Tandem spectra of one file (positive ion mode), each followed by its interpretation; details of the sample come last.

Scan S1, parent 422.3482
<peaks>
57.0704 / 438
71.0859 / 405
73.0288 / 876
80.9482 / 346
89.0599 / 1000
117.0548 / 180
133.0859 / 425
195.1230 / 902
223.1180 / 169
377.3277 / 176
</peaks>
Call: C22H48NO6+; most likely C22H44O6 as [M+NH4]+. No structure assigned. Class: Carboxylic acids and derivatives. Confidence 0.92. Elutes at 5.5 min.
Annotated peaks: 57.0704: C4H9+; 71.0859: C5H11+; 73.0288: C3H5O2+; 117.0548: C5H9O3+; 195.1230: C8H19O5+; 223.1180: C9H19O6+ (C13H29N lost); 377.3277: C21H45O5+ (CH3NO lost)
Structure candidates for C22H44O6 [M+NH4]+, most likely first: CCCCCCCCCCCCCOCCOCCOCCOCCOC=O (in silico) 0.20; something else 0.80

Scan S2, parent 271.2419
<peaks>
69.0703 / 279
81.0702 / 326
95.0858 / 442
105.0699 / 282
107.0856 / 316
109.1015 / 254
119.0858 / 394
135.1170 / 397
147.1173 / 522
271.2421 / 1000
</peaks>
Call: The ion is C20H31+. Confidence 1.00. Elutes at 5.6 min.
Annotated peaks: 69.0703: C5H9+; 81.0702: C6H9+ (C14H22 lost); 95.0858: C7H11+ (C13H20 lost); 105.0699: C8H9+ (C12H22 lost); 107.0856: C8H11+ (C12H20 lost); 109.1015: C8H13+ (C12H18 lost); 119.0858: C9H11+ (C11H20 lost); 135.1170: C10H15+ (C10H16 lost); 147.1173: C11H15+ (C9H16 lost); 271.2421: precursor

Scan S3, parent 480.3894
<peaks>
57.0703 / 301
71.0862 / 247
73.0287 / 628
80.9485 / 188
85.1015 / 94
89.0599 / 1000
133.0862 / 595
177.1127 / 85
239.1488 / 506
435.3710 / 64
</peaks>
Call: C25H54NO7+; most likely C25H50O7 as [M+NH4]+. No structure assigned. Class: Carboxylic acids and derivatives. Confidence 0.92. Elutes at 5.7 min.
Annotated peaks: 57.0703: C4H9+; 71.0862: C5H11+; 73.0287: C3H5O2+; 85.1015: C6H13+; 239.1488: C10H23O6+
Structure candidates for C25H50O7 [M+NH4]+, most likely first: CCCCCCCCCCCCCCOCCOCCOCCOCCOCCOC=O (in silico) 0.11; CCCCCCCCCCCCCOCCOCCOCCOCCOCCOC(C)=O 0.05; something else 0.84

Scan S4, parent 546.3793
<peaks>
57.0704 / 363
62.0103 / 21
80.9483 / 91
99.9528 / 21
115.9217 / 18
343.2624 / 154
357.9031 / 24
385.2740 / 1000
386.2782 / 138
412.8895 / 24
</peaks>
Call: C32H52NO6+; most likely C32H48O6 as [M+NH4]+. No structure assigned. Class: Prenol lipids. Confidence 0.91. Elutes at 5.6 min.
Annotated peaks: 57.0704: C4H9+; 343.2624: C23H35O2+; 385.2740: C25H37O3+ (C7H15NO3 lost)

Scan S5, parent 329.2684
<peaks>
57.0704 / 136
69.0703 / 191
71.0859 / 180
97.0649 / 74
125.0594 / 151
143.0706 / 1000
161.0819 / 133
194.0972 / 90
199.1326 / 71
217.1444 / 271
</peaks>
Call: C19H37O4+; most likely C19H36O4 as [M+H]+. No structure assigned. Class: Fatty Acyls. Confidence 0.99. Elutes at 5.6 min.
Annotated peaks: 57.0704: C4H9+; 69.0703: C5H9+; 71.0859: C5H11+; 97.0649: C6H9O+; 125.0594: C7H9O2+; 143.0706: C7H11O3+ (C12H26O lost); 161.0819: C7H13O4+ (C12H24 lost); 199.1326: C11H19O3+ (C8H18O lost); 217.1444: C11H21O4+ (C8H16 lost)
Structure candidates for C19H36O4 [M+H]+, most likely first: 1-O-butyl 7-O-(2-ethylhexyl) heptanedioate, CCCCOC(=O)CCCCCC(=O)OCC(CC)CCCC 0.08; 1-O-butyl 7-O-octyl heptanedioate, CCCCCCCCOC(=O)CCCCCC(=O)OCCCC 0.07; something else 0.85

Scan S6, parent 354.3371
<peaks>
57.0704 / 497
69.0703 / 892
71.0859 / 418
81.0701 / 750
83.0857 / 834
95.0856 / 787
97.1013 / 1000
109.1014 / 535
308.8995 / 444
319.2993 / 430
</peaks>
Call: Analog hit: FA 22:1 amide | [M+H]+ | delta +15.9949 | +O. That gives C22H43NO2 ([M+H]+). The scaffold is a hypothesis. Elutes at 5.4 min.
Annotated peaks: 57.0704: C4H9+; 69.0703: C5H9+; 71.0859: C5H11+; 81.0701: C6H9+; 83.0857: C6H11+; 95.0856: C7H11+; 97.1013: C7H13+; 109.1014: C8H13+; 319.2993: C22H39O+ (H2O + NH3 lost)

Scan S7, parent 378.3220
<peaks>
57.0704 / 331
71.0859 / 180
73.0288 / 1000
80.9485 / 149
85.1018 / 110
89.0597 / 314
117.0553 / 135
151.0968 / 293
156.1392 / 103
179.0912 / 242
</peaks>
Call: C20H44NO5+; most likely C20H40O5 as [M+NH4]+. No structure assigned. Confidence 0.96. Elutes at 5.6 min.
Annotated peaks: 57.0704: C4H9+; 71.0859: C5H11+; 73.0288: C3H5O2+; 85.1018: C6H13+; 117.0553: C5H9O3+; 151.0968: C6H15O4+; 156.1392: C9H18NO+; 179.0912: C7H15O5+ (C13H29N lost)
Structure candidates for C20H40O5 [M+NH4]+, most likely first: CCCCCCCCCCCCCOCCOCCOCCOC=O (in silico) 0.17; something else 0.83

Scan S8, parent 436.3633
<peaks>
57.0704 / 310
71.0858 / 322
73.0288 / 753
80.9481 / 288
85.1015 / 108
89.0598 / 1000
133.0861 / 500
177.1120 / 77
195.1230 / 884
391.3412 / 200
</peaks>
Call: C23H50NO6+; most likely C23H46O6 as [M+NH4]+. No structure assigned. Class: Carboxylic acids and derivatives. Confidence 0.90. Elutes at 5.8 min.
Annotated peaks: 57.0704: C4H9+; 71.0858: C5H11+; 73.0288: C3H5O2+; 85.1015: C6H13+; 195.1230: C8H19O5+; 391.3412: C22H47O5+ (CH3NO lost)
Structure candidates for C23H46O6 [M+NH4]+, most likely first: CCCCCCCCCCCCCCOCCOCCOCCOCCOC=O (in silico) 0.21; something else 0.79

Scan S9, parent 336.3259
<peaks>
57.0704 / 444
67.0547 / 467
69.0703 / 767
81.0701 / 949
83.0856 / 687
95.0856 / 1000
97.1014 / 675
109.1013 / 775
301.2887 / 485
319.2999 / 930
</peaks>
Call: C22H42NO+; most likely C22H41NO as [M+H]+. No structure assigned. Confidence 0.93. Elutes at 5.9 min.
Annotated peaks: 57.0704: C4H9+; 67.0547: C5H7+; 69.0703: C5H9+; 81.0701: C6H9+; 83.0856: C6H11+; 95.0856: C7H11+; 97.1014: C7H13+; 109.1013: C8H13+; 301.2887: C22H37+ (H2O + NH3 lost); 319.2999: C22H39O+ (NH3 lost)

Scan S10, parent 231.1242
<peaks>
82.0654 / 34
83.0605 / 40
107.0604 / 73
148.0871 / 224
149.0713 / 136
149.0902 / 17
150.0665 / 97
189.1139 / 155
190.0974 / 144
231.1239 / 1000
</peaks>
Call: The ion is C12H15N4O+. Confidence 1.00. Elutes at 5.7 min.
Annotated peaks: 82.0654: C5H8N+ (C7H7N3O lost); 83.0605: C4H7N2+ (C8H8N2O lost); 107.0604: C6H7N2+ (C6H8N2O lost); 148.0871: C8H10N3+ (C4H5NO lost); 149.0713: C8H9N2O+ (C4H6N2 lost); 150.0665: C7H8N3O+ (C5H7N lost); 189.1139: C10H13N4+ (C2H2O lost); 190.0974: C10H12N3O+ (C2H3N lost); 231.1239: precursor

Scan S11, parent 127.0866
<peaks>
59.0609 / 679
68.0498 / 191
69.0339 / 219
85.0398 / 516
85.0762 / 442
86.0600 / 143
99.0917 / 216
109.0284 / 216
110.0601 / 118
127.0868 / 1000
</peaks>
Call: The ion is C6H11N2O+. Confidence 1.00. Elutes at 5.5 min.
Annotated peaks: 59.0609: C2H7N2+ (C4H4O lost); 68.0498: C4H6N+ (C2H5NO lost); 69.0339: C4H5O+ (C2H6N2 lost); 85.0398: C3H5N2O+ (C3H6 lost); 85.0762: C4H9N2+ (C2H2O lost); 86.0600: C4H8NO+ (C2H3N lost); 99.0917: C5H11N2+ (CO lost); 110.0601: C6H8NO+ (NH3 lost); 127.0868: precursor

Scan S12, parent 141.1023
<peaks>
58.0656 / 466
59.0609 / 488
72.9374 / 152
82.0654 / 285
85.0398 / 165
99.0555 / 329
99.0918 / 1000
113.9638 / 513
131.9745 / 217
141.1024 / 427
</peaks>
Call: C7H13N2O+; most likely C7H12N2O as [M+H]+. No structure assigned. Confidence 0.93. Elutes at 5.7 min.
Annotated peaks: 58.0656: C3H8N+ (C4H5NO lost); 59.0609: C2H7N2+ (C5H6O lost); 82.0654: C5H8N+ (C2H5NO lost); 85.0398: C3H5N2O+ (C4H8 lost); 99.0555: C4H7N2O+ (C3H6 lost); 99.0918: C5H11N2+ (C2H2O lost); 141.1024: precursor

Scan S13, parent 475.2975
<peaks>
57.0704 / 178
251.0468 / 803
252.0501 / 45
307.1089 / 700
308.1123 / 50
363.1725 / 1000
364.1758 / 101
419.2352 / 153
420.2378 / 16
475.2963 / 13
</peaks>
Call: C28H44O4P+; most likely C28H43O4P as [M+H]+. No structure assigned. Class: Organic phosphoric acids and derivatives. Confidence 0.90. Elutes at 5.5 min.
Annotated peaks: 57.0704: C4H9+; 251.0468: C12H12O4P+; 307.1089: C16H20O4P+ (C12H24 lost); 363.1725: C20H28O4P+ (C8H16 lost); 419.2352: C24H36O4P+ (C4H8 lost); 475.2963: precursor
Structure candidates for C28H43O4P [M+H]+, most likely first: bis(2,4-ditert-butylphenyl) hydrogen phosphate, CC(C)(C)c1ccc(OP(=O)(O)Oc2ccc(C(C)(C)C)cc2C(C)(C)C)c(C(C)(C)C)c1 0.30; bis(2,6-ditert-butylphenyl) hydrogen phosphate, CC(C)(C)c1cccc(C(C)(C)C)c1OP(=O)(O)Oc1c(C(C)(C)C)cccc1C(C)(C)C 0.07; CC(C)(C)CC(C)(C)c1ccc(OP(=O)(O)Oc2ccc(C(C)(C)CC(C)(C)C)cc2)cc1 0.04; bis(3,5-ditert-butylphenyl) hydrogen phosphate, CC(C)(C)c1cc(OP(=O)(O)Oc2cc(C(C)(C)C)cc(C(C)(C)C)c2)cc(C(C)(C)C)c1 0.03; something else 0.56

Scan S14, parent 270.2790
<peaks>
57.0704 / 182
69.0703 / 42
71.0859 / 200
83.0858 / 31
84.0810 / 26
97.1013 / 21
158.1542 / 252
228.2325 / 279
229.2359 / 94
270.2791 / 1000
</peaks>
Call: C17H36NO+; most likely C17H35NO as [M+H]+. No structure assigned. Confidence 0.98. Elutes at 5.4 min.
Annotated peaks: 57.0704: C4H9+; 69.0703: C5H9+; 71.0859: C5H11+ (C12H25NO lost); 83.0858: C6H11+ (C11H25NO lost); 84.0810: C5H10N+ (C12H26O lost); 97.1013: C7H13+ (C10H23NO lost); 158.1542: C9H20NO+ (C8H16 lost); 228.2325: C14H30NO+ (C3H6 lost); 270.2791: precursor

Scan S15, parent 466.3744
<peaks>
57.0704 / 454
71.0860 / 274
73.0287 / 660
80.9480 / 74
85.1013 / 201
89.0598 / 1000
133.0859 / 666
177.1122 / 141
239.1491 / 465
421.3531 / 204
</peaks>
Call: C24H52NO7+; most likely C24H48O7 as [M+NH4]+. No structure assigned. Class: Carboxylic acids and derivatives. Confidence 0.90. Elutes at 5.5 min.
Annotated peaks: 57.0704: C4H9+; 71.0860: C5H11+; 73.0287: C3H5O2+; 85.1013: C6H13+; 239.1491: C10H23O6+; 421.3531: C23H49O6+ (CH3NO lost)
Structure candidates for C24H48O7 [M+NH4]+, most likely first: CCCCCCCCCCCCCC(=O)OCCOCCOCCOCCOCCO 0.07; CCCCCCCCCCCCCOCCOCCOCCOCCOCCOC=O (in silico) 0.07; CCCCCCCCCCCCOCCOCCOCCOCCOCCOC(C)=O 0.04; something else 0.82

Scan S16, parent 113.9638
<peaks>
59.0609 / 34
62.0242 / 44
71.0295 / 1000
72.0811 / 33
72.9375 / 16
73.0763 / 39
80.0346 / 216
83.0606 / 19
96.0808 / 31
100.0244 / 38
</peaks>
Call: No confident match or formula. Elutes at 5.6 min.

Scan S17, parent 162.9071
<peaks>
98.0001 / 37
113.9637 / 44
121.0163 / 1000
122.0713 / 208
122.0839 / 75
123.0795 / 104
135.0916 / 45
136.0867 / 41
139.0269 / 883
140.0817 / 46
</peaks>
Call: Unassigned. Elutes at 5.8 min.

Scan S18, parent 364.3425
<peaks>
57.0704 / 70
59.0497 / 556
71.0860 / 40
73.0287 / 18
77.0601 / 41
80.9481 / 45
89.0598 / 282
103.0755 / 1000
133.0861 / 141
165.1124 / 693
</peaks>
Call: C20H46NO4+; most likely C20H42O4 as [M+NH4]+. No structure assigned. Class: Organooxygen compounds. Confidence 0.95. Elutes at 5.7 min.
Annotated peaks: 57.0704: C4H9+; 59.0497: C3H7O+; 71.0860: C5H11+; 77.0601: C3H9O2+; 103.0755: C5H11O2+; 165.1124: C7H17O4+ (C13H29N lost)
Structure candidates for C20H42O4 [M+NH4]+, most likely first: 1-[2-[2-(2-methoxyethoxy)ethoxy]ethoxy]tridecane, CCCCCCCCCCCCCOCCOCCOCCOC 0.49; CCCCCCCCCCCC(C)OCCOCCOCCOC (in silico) 0.04; something else 0.47

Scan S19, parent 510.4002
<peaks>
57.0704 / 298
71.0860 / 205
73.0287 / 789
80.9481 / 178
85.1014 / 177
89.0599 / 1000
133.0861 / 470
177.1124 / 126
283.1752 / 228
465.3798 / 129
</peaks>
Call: C26H56NO8+; most likely C26H52O8 as [M+NH4]+. No structure assigned. Class: Carboxylic acids and derivatives. Confidence 0.98. Elutes at 5.5 min.
Annotated peaks: 57.0704: C4H9+; 71.0860: C5H11+; 73.0287: C3H5O2+; 85.1014: C6H13+; 89.0599: C4H9O2+; 133.0861: C6H13O3+; 177.1124: C8H17O4+; 283.1752: C12H27O7+; 465.3798: C25H53O7+ (CH3NO lost)
Structure candidates for C26H52O8 [M+NH4]+, most likely first: CCCCCCCCCCCCCOCCOCCOCCOCCOCCOCCOC=O (in silico) 0.05; CCCCCCCCCCCCCC(=O)OCCOCCOCCOCCOCCOCCO 0.05; something else 0.90

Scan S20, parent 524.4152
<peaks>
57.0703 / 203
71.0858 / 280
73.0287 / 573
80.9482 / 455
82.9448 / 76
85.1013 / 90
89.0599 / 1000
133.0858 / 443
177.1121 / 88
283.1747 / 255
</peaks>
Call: C27H58NO8+; most likely C27H54O8 as [M+NH4]+. No structure assigned. Class: Carboxylic acids and derivatives. Confidence 0.93. Elutes at 5.7 min.
Annotated peaks: 57.0703: C4H9+; 71.0858: C5H11+; 73.0287: C3H5O2+; 85.1013: C6H13+; 283.1747: C12H27O7+
Structure candidates for C27H54O8 [M+NH4]+, most likely first: CCCCCCCCCCCCCCOCCOCCOCCOCCOCCOCCOC=O (in silico) 0.14; something else 0.86

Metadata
Source given for the study: environmental samples
MS platform: Q Exactive
Preparation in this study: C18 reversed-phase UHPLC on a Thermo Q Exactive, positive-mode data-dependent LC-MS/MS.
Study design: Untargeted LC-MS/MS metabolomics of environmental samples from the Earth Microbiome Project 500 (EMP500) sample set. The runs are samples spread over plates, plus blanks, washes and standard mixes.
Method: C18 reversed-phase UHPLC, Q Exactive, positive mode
Data set: EMP 500 Metabolomics
Keywords: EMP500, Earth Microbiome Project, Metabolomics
